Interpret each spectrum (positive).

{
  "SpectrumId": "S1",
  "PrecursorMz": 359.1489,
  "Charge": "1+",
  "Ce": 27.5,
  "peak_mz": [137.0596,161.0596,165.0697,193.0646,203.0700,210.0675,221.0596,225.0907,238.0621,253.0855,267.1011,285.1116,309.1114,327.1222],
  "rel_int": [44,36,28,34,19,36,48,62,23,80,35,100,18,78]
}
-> Ion C20H23O6+, likely [M+H]+ of C20H22O6; structure open. Estimated probability 0.79.
Peak assignments: 327.1222 C19H19O5+ | 309.1114 C19H17O4+ | 285.1116 C17H17O4+ | 267.1011 C17H15O3+ | 253.0855 C16H13O3+ | 238.0621 C15H10O3+• | 225.0907 C15H13O2+ | 210.0675 C14H10O2+• | 203.0700 C12H11O3+ | 193.0646 C14H9O+ | 165.0697 C13H9+ | 161.0596 C10H9O2+ | 137.0596 C8H9O2+

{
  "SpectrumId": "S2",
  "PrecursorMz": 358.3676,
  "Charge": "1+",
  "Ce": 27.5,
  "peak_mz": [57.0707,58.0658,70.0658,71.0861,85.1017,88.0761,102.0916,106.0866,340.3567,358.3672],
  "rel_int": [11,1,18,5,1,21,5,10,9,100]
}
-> Ion formula C22H48NO2+; adduct and structure open. Estimated probability 1.00.
Peak assignments: 358.3672 C22H48NO2+ precursor | 340.3567 C22H46NO+ | 85.1017 C6H13+ | 71.0861 C5H11+ | 57.0707 C4H9+

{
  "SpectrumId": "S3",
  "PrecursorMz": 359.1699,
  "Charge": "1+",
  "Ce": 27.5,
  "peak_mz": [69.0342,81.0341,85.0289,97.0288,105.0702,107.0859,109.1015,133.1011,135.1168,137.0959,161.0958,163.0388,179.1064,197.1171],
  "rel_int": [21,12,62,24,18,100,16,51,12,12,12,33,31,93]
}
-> Ion C17H27O8+, likely [M+H]+ of C17H26O8; structure open. Estimated probability 0.97.
Peak assignments: 197.1171 C11H17O3+ | 179.1064 C11H15O2+ | 163.0388 C9H7O3+ | 161.0958 C11H13O+ | 137.0959 C9H13O+ | 135.1168 C10H15+ | 133.1011 C10H13+ | 109.1015 C8H13+ | 107.0859 C8H11+ | 105.0702 C8H9+ | 97.0288 C5H5O2+ | 85.0289 C4H5O2+ | 81.0341 C5H5O+ | 69.0342 C4H5O+
Possible structures for C17H26O8 [M+H]+ (probability): CC1(C)CC(OC2OC(CO)C(O)C(O)C2O)CC2(C)OC(=O)C=C12 0.38 | not listed 0.62

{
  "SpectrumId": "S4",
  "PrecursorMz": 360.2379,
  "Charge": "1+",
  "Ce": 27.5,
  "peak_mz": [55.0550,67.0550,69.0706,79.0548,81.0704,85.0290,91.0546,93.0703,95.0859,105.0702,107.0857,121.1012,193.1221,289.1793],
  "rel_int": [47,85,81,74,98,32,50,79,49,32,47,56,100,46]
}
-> Ion C18H34NO6+, likely [M+NH4]+ of C18H30O6; structure open. Estimated probability 0.96.
Peak assignments: 289.1793 C18H25O3+ | 193.1221 C12H17O2+ | 121.1012 C9H13+ | 107.0857 C8H11+ | 105.0702 C8H9+ | 95.0859 C7H11+ | 93.0703 C7H9+ | 91.0546 C7H7+ | 85.0290 C4H5O2+ | 81.0704 C6H9+ | 79.0548 C6H7+ | 69.0706 C5H9+ | 67.0550 C5H7+ | 55.0550 C4H7+

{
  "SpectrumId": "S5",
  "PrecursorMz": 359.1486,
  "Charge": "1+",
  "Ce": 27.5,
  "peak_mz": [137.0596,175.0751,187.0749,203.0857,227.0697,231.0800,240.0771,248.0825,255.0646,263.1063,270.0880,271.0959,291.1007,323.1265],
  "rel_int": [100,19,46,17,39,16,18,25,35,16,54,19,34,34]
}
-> C20H22O6, seen as [M+H]+. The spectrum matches pinoresinol, COc1cc(C2OCC3C(c4ccc(O)c(OC)c4)OCC23)ccc1O (MSI level 2). Class: Lignans, neolignans and related compounds / Furanoid lignans.
Peak assignments: 271.0959 C16H15O4+ | 270.0880 C16H14O4+• | 263.1063 C18H15O2+ | 255.0646 C15H11O4+ | 248.0825 C17H12O2+• | 231.0800 C17H11O+ | 227.0697 C14H11O3+ | 187.0749 C12H11O2+ | 175.0751 C11H11O2+ | 137.0596 C8H9O2+

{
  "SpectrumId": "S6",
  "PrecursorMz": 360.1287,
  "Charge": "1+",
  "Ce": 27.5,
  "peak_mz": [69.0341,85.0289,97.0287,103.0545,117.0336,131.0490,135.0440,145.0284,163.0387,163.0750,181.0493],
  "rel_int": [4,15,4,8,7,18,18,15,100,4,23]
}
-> [M+NH4]+ of C15H18O9: Glucocaffeic acid, O=C(O)C=Cc1ccc(OC2OC(CO)C(O)C(O)C2O)c(O)c1, or an isomer much like it. Class: Organooxygen compounds. Estimated probability 0.91.
Peak assignments: 181.0493 C9H9O4+ | 163.0750 C10H11O2+ | 163.0387 C9H7O3+ | 145.0284 C9H5O2+ | 135.0440 C8H7O2+ | 131.0490 C9H7O+ | 117.0336 C8H5O+ | 103.0545 C8H7+ | 97.0287 C5H5O2+ | 85.0289 C4H5O2+ | 69.0341 C4H5O+
Possible structures for C15H18O9 [M+NH4]+ (probability): Glucocaffeic acid, O=C(O)C=Cc1ccc(OC2OC(CO)C(O)C(O)C2O)c(O)c1 0.22 | Caffeic acid 3-glucoside, O=C(O)C=Cc1ccc(O)c(OC2OC(CO)C(O)C(O)C2O)c1 0.21 | Caffeic acid hexoside, O=C(C=Cc1ccc(O)c(O)c1)OC1OC(CO)C(O)C(O)C1O 0.11 | not listed 0.46

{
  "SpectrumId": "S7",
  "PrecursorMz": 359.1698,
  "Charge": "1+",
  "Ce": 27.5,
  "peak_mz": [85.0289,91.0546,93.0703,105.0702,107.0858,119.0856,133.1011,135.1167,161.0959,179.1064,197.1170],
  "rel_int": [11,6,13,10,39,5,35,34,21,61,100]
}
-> Ion C17H27O8+, likely [M+H]+ of C17H26O8; structure open. Estimated probability 0.99.
Peak assignments: 197.1170 C11H17O3+ | 179.1064 C11H15O2+ | 161.0959 C11H13O+ | 135.1167 C10H15+ | 133.1011 C10H13+ | 119.0856 C9H11+ | 107.0858 C8H11+ | 105.0702 C8H9+ | 93.0703 C7H9+ | 91.0546 C7H7+ | 85.0289 C4H5O2+
Possible structures for C17H26O8 [M+H]+ (probability): CC1(C)CC(OC2OC(CO)C(O)C(O)C2O)CC2(C)OC(=O)C=C12 0.38 | not listed 0.62

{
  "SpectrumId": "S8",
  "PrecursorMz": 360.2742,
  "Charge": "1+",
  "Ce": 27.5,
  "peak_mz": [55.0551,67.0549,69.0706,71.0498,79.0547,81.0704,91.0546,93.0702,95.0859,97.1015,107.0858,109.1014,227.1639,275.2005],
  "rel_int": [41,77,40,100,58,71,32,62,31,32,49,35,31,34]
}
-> Ion C19H38NO5+, likely [M+NH4]+ of C19H34O5; structure open. Class: Fatty Acyls. Estimated probability 0.95.
Peak assignments: 275.2005 C18H27O2+ | 227.1639 C13H23O3+ | 109.1014 C8H13+ | 107.0858 C8H11+ | 97.1015 C7H13+ | 95.0859 C7H11+ | 93.0702 C7H9+ | 91.0546 C7H7+ | 81.0704 C6H9+ | 79.0547 C6H7+ | 71.0498 C4H7O+ | 69.0706 C5H9+ | 67.0549 C5H7+ | 55.0551 C4H7+

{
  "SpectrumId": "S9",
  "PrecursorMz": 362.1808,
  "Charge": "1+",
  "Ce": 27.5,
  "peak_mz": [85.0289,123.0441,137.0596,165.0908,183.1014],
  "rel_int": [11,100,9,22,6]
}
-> Ion C16H28NO8+, likely [M+NH4]+ of C16H24O8; structure open. Estimated probability 0.98.
Peak assignments: 183.1014 C10H15O3+ | 165.0908 C10H13O2+ | 137.0596 C8H9O2+ | 123.0441 C7H7O2+ | 85.0289 C4H5O2+

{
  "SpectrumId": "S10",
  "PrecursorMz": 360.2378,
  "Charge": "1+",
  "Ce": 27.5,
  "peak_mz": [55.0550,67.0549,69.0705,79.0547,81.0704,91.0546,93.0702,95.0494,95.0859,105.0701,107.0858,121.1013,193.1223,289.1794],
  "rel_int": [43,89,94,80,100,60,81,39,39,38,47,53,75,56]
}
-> Ion C18H34NO6+, likely [M+NH4]+ of C18H30O6; structure open. Estimated probability 0.96.
Peak assignments: 289.1794 C18H25O3+ | 193.1223 C12H17O2+ | 121.1013 C9H13+ | 107.0858 C8H11+ | 105.0701 C8H9+ | 95.0859 C7H11+ | 95.0494 C6H7O+ | 93.0702 C7H9+ | 91.0546 C7H7+ | 81.0704 C6H9+ | 79.0547 C6H7+ | 69.0705 C5H9+ | 67.0549 C5H7+ | 55.0550 C4H7+

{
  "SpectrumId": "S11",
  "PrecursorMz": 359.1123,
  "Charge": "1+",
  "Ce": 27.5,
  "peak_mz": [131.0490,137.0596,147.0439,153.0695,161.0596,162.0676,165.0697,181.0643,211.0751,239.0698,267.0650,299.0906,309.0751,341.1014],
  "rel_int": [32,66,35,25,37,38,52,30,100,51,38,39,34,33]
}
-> Ion C19H19O7+, likely [M+H]+ of C19H18O7; structure open. Estimated probability 0.86.
Peak assignments: 341.1014 C19H17O6+ | 309.0751 C18H13O5+ | 299.0906 C17H15O5+ | 267.0650 C16H11O4+ | 239.0698 C15H11O3+ | 211.0751 C14H11O2+ | 181.0643 C13H9O+ | 165.0697 C13H9+ | 162.0676 C10H10O2+• | 161.0596 C10H9O2+ | 153.0695 C12H9+ | 147.0439 C9H7O2+ | 137.0596 C8H9O2+ | 131.0490 C9H7O+

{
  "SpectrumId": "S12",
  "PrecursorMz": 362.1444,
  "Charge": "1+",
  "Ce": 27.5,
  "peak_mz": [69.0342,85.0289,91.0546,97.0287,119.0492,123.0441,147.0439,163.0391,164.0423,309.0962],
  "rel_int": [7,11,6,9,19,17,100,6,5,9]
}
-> Ion C15H24NO9+, likely [M+NH4]+ of C15H20O9; structure open. Estimated probability 0.98.
Peak assignments: 309.0962 C15H17O7+ | 163.0391 C9H7O3+ | 147.0439 C9H7O2+ | 123.0441 C7H7O2+ | 119.0492 C8H7O+ | 97.0287 C5H5O2+ | 91.0546 C7H7+ | 85.0289 C4H5O2+ | 69.0342 C4H5O+

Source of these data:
Organism listed for the study: Alsophila spinulosa
MS platform: Q Exactive
Title: Reference metabolome of Alsophila spinulosa, several tissues, redundant spectra removed
